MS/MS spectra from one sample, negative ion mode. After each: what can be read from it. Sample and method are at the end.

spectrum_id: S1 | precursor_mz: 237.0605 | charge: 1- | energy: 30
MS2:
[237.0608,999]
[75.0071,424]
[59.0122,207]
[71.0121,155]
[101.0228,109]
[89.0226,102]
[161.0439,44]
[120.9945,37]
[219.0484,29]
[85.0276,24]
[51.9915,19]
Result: Ion formula C8H13O8-; adduct and structure open. Observed at 8.6 min.
Annotated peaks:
- 59.0122: C2H3O2-
- 71.0121: C3H3O2-
- 75.0071: C2H3O3-
- 85.0276: C4H5O2-
- 89.0226: C3H5O3-
- 101.0228: C4H5O3-
- 161.0439: C6H9O5-
- 219.0484: C8H11O7-
- 237.0608: precursor

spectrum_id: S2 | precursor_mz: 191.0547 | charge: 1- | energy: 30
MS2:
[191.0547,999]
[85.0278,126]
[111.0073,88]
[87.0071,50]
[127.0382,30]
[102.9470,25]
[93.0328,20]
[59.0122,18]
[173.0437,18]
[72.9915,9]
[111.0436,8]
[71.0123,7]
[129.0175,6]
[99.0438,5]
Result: Level 3: C7H12O6 | [M-H]- | Quinic acid or isomer | O=C(O)C1(O)CC(O)C(O)C(O)C1. Class: Organic oxygen compounds / Organooxygen compounds. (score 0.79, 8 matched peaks). Observed at 8.7 min.
Annotated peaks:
- 59.0122: C2H3O2-
- 71.0123: C3H3O2-
- 85.0278: C4H5O2-
- 87.0071: C3H3O3-
- 93.0328: C6H5O-
- 111.0436: C6H7O2-
- 127.0382: C6H7O3-
- 173.0437: C7H9O5-
- 191.0547: precursor

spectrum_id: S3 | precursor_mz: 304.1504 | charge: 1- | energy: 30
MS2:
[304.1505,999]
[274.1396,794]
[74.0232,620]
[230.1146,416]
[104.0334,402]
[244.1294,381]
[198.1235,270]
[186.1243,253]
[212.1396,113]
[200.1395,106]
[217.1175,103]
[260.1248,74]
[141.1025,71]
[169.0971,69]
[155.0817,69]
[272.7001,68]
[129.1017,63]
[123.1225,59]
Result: Ion formula C12H22N3O6-; adduct and structure open. Class: Polypeptides. Observed at 8.7 min.
Annotated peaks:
- 74.0232: C2H4NO2-
- 104.0334: C3H6NO3-
- 129.1017: C6H13N2O-
- 141.1025: C7H13N2O-
- 155.0817: C7H11N2O2-
- 169.0971: C8H13N2O2-
- 198.1235: C9H16N3O2-
- 212.1396: C10H18N3O2-
- 217.1175: C9H17N2O4-
- 274.1396: C11H20N3O5-
- 304.1505: precursor

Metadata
Sample origin: Homo sapiens
Instrument: Thermo Q Exactive Plus Orbitrap
Preparation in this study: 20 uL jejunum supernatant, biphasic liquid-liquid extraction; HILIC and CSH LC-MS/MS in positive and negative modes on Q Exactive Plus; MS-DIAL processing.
Material: jejunum lumen supernatant
Time: time point 13
Method: HILIC, negative mode
Sample: factor: Time point 13
Title: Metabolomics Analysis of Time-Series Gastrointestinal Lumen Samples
